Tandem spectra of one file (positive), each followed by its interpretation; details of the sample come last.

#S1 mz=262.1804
262.181:999[precursor] 58.066:358[C3H8N+] 57.070:100[C4H9+] 189.092:84[C12H13O2+] 245.154:51[C16H21O2+] 149.059:23[C9H9O2+] 206.118:17[C12H16NO2+] 205.123:15[C13H17O2+]
Interpretation: Ion formula C16H24NO2+; adduct and structure open. (p = 1.00). Observed at 612 s.

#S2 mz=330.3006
60.045:999[C2H6NO+] 294.280:270[C19H36NO+] 67.055:145[C5H7+] 95.086:134[C7H11+] 81.070:116[C6H9+] 109.101:107[C8H13+] 125.096:103[C8H13O+] 253.179:93 235.170:86 264.267:77
Interpretation: C19H40NO3+; most likely C19H39NO3 as [M+H]+. No structure assigned. (p = 0.91). Observed at 280 s.
Structure candidates for C19H39NO3 [M+H]+, most likely first: Penaresidin A, CCC(C)C(O)CCCCCCCCCCC1NC(CO)C1O, p=0.06; CCC(C)CC(O)CCCCCCCCCC1NC(CO)C1O, p=0.04; something else, p=0.90

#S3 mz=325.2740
95.086:999[C7H11+] 307.263:901[C20H35O2+] 81.070:809[C6H9+] 109.101:683[C8H13+] 67.055:406[C5H7+] 121.101:379[C9H13+] 107.086:330[C8H11+] 123.117:286[C9H15+] 93.070:274[C7H9+] 97.101:264[C7H13+]
Interpretation: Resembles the [M+H]+ spectrum of FA 18:1 (m/z 283.2632); the precursor differs by +C2H2O. That gives C20H36O3 ([M+H]+). Treat the relationship as a lead only. Observed at 315 s.

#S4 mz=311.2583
279.232:999[C18H31O2+] 95.086:784[C7H11+] 183.138:766[C11H19O2+] 57.070:703[C4H9+] 81.070:692[C6H9+] 141.128:615[C9H17O+] 67.055:499[C5H7+] 109.101:484[C8H13+] 71.086:427[C5H11+] 121.101:394[C9H13+]
Interpretation: Ion formula C19H35O3+; adduct and structure open. Class: Fatty Acyls. (p = 1.00). Observed at 387 s.

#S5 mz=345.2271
203.128:999[C10H19O4+] 125.096:928[C8H13O+] 97.101:684[C7H13+] 83.086:395[C6H11+] 107.086:236[C8H11+] 153.091:208[C9H13O2+] 111.081:204[C7H11O+] 135.081:203[C9H11O+] 157.086:180[C8H13O3+] 217.143:167[C11H21O4+]
Interpretation: C18H33O6+; most likely C18H32O6 as [M+H]+. No structure assigned. Class: Fatty Acyls. (p = 0.94). Observed at 298 s.

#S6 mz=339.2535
293.211:999[C18H29O3+] 151.112:494[C10H15O+] 109.101:404[C8H13+] 71.086:400[C5H11+] 95.086:363[C7H11+] 275.201:345[C18H27O2+] 99.081:314[C6H11O+] 155.108:282[C9H15O2+] 107.086:235[C8H11+] 81.070:232[C6H9+]
Interpretation: C20H35O4+; most likely C20H34O4 as [M+H]+. No structure assigned. (p = 0.78). Observed at 294 s.

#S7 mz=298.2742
60.045:999[C2H6NO+] 280.264:434[C18H34NO+] 67.055:230[C5H7+] 81.070:100[C6H9+] 95.086:89[C7H11+] 298.275:86[precursor] 111.081:83 262.251:78 69.070:74[C5H9+] 109.065:61
Interpretation: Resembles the [M+H]+ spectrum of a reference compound (CCCCCCCCCCCCCCCC(=O)NCC(C)O, m/z 314.3054); the precursor differs by -CH4. That gives C18H35NO2 ([M+H]+). The scaffold is a hypothesis. Observed at 265 s.

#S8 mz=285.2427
95.086:999[C7H11+] 211.206:919 81.070:759[C6H9+] 203.180:533 109.101:527[C8H13+] 69.070:413[C5H9+] 67.055:352[C5H7+] 83.086:337[C6H11+] 123.117:311[C9H15+] 97.101:275[C7H13+]
Interpretation: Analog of FA 18:2;O; mass difference -12.0000, -C. Formula C17H32O3, [M+H]+. The link is tentative. Observed at 314 s.

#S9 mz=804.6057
89.060:999[C4H9O2+] 133.086:591[C6H13O3+] 57.070:273[C4H9+] 71.086:266[C5H11+] 313.219:179 85.102:170[C6H13+] 87.044:97[C4H7O2+] 73.065:95[C4H9O+] 177.112:90[C8H17O4+] 625.452:81
Interpretation: C40H86NO14+; most likely C40H82O14 as [M+NH4]+. No structure assigned. Class: Organooxygen compounds. (p = 0.93). Observed at 379 s.
Structure candidates for C40H82O14 [M+NH4]+, most likely first: CCCCCCCCCCCCCCOCCOCCOCCOCCOCCOCCOCCOCCOCCOCCOCCOCCOCCO, p=0.51; something else, p=0.49

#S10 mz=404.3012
217.144:999[C11H21O4+] 125.096:620[C8H13O+] 97.101:363[C7H13+] 153.091:236[C9H13O2+] 107.086:196[C8H11+] 135.081:194[C9H11O+] 199.133:130[C11H19O3+] 171.138:110[C10H19O2+] 83.086:80[C6H11+] 359.244:72[C19H35O6+]
Interpretation: C21H42NO6+; most likely C21H38O6 as [M+NH4]+. No structure assigned. Class: Fatty Acyls. (p = 0.98). Observed at 368 s.
Structure candidates for C21H38O6 [M+NH4]+, most likely first: CCOC(=O)CCCCCCCOC(=O)CCCCCCCC(=O)OCC (in silico), p=0.12; CCOC(=O)CCCCCCCC(=O)OCCCCCCCCCC(=O)O (in silico), p=0.07; something else, p=0.81

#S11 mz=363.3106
71.086:999[C5H11+] 59.050:680[C3H7O+] 57.070:599[C4H9+] 117.091:177[C6H13O2+] 313.245:116 89.060:79 133.086:65 97.101:56[C7H13+] 313.283:52 57.034:47[C3H5O+]
Interpretation: C20H43O5+; most likely C20H42O5 as [M+H]+. No structure assigned. Class: Organooxygen compounds. (p = 0.95). Observed at 352 s.
Structure candidates for C20H42O5 [M+H]+, most likely first: CCCCC(CC)COCC(C)OCC(C)OCC(C)OCC(C)O, p=0.17; CCCCCCCCOCC(C)OCC(C)OCC(C)OCC(C)O, p=0.14; 3,6,9,12-Tetraoxatetracosan-1-ol, CCCCCCCCCCCCOCCOCCOCCOCCO, p=0.07; 2-[2-[2-(2-octoxypropoxy)propoxy]propoxy]propan-1-ol, CCCCCCCCOC(C)COC(C)COC(C)COC(C)CO, p=0.04; CCCCC(CC)COC(C)COC(C)COC(C)COC(C)CO, p=0.03; something else, p=0.55

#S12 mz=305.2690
71.086:999[C5H11+] 57.070:780[C4H9+] 59.050:572[C3H7O+] 89.060:354 117.091:164[C6H13O2+] 151.097:117[C6H15O4+] 85.102:85[C6H13+] 91.055:76[C7H7+] 133.087:74 113.133:72[C8H17+]
Interpretation: C17H37O4+; most likely C17H36O4 as [M+H]+. No structure assigned. Class: Organooxygen compounds. (p = 0.98). Observed at 337 s.
Structure candidates for C17H36O4 [M+H]+, most likely first: CCCCC(CC)COCC(C)OCC(C)OCC(C)O, p=0.16; 2-[2-(2-undecoxyethoxy)ethoxy]ethanol, CCCCCCCCCCCOCCOCCOCCO, p=0.15; 2-[2-[2-(2-ethylhexoxy)propoxy]propoxy]propan-1-ol, CCCCC(CC)COC(C)COC(C)COC(C)CO, p=0.07; 1-[1-(1-octoxypropan-2-yloxy)propan-2-yloxy]propan-2-ol, CCCCCCCCOCC(C)OCC(C)OCC(C)O, p=0.05; something else, p=0.57

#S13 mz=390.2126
173.081:999[C8H13O4+] 373.186:699[C18H29O8+] 155.070:427[C8H11O3+] 111.044:277[C6H7O2+] 129.055:119[C6H9O3+] 101.060:83[C5H9O2+] 227.129:81[C12H19O4+] 83.049:54[C5H7O+] 55.055:43[C4H7+] 183.103:42
Interpretation: C18H32NO8+; most likely C18H28O8 as [M+NH4]+. No structure assigned. Class: Carboxylic acids and derivatives. (p = 1.00). Observed at 256 s.
Structure candidates for C18H28O8 [M+NH4]+, most likely first: O=C1CCCCC(=O)OCCOC(=O)CCCCC(=O)OCCCCO1 (in silico), p=0.11; something else, p=0.89

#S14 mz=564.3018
201.112:999[C10H17O4+] 129.055:608[C6H9O3+] 111.044:524[C6H7O2+] 147.065:324[C6H11O4+] 183.102:241[C10H15O3+] 101.060:223[C5H9O2+] 55.055:107[C4H7+] 401.219:103 329.160:97[C16H25O7+] 83.049:48[C5H7O+]
Interpretation: C26H46NO12+; most likely C26H42O12 as [M+NH4]+. No structure assigned. Class: Carboxylic acids and derivatives. (p = 0.98). Observed at 258 s.
Structure candidates for C26H42O12 [M+NH4]+, most likely first: O=C(O)CCCCC(=O)OCCCCOC(=O)CCCCC(=O)OCCCCOC(=O)CCCCC(=O)O (in silico), p=0.18; something else, p=0.82

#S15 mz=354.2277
105.034:999[C7H5O+] 259.170:872[C17H23O2+] 163.075:440[C10H11O2+] 305.175:135[C18H25O4+] 71.086:91[C5H11+] 139.076:87[C8H11O2+] 283.299:70 92.033:68 89.978:59 151.182:56
Interpretation: Ion formula probably C19H32NO5+. (p = 0.54). Observed at 329 s.

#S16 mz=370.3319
106.086:999[C4H12NO2+] 88.076:381[C4H10NO+] 370.332:113[precursor] 309.279:90[C20H37O2+] 70.065:67[C4H8N+]
Interpretation: Lipid FA 18:1 amide of diethanolamine (C22H43NO3, [M+H]+); chains and positions are not fixed. (p = 0.91). Observed at 366 s.

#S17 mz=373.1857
189.112:999[C9H17O4+] 125.096:930[C8H13O+] 97.101:745[C7H13+] 173.081:550[C8H13O4+] 171.102:456[C9H15O3+] 155.070:285[C8H11O3+] 107.086:268[C8H11+] 111.044:219[C6H7O2+] 55.055:215[C4H7+] 83.086:198[C6H11+]
Interpretation: Ion formula C18H29O8+; adduct and structure open. This ion alone may not settle the call. (p = 0.94). Observed at 257 s.

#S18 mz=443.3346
443.335:999[precursor] 125.060:270[C7H9O2+] 97.065:268[C6H9O+] 143.071:197[C7H11O3+] 69.070:140[C5H9+] 81.070:101[C6H9+] 91.889:82 89.060:76
Interpretation: C23H48NaO6+; most likely C23H48O6 as [M+Na]+. No structure assigned. Class: Organooxygen compounds. This ion alone may not settle the call. (p = 0.92). Observed at 352 s.

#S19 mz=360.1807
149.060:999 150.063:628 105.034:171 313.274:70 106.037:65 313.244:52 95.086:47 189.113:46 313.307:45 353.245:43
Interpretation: No confident match or formula. Observed at 298 s.

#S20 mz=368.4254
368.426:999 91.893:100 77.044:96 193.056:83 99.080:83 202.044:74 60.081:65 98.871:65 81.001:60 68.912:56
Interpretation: Not annotated. Observed at 332 s.

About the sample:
Source: Homo sapiens
Instrument: Q Exactive
Sample: material: skin swab
Dataset: Pharm vs Control Skin study
Accession: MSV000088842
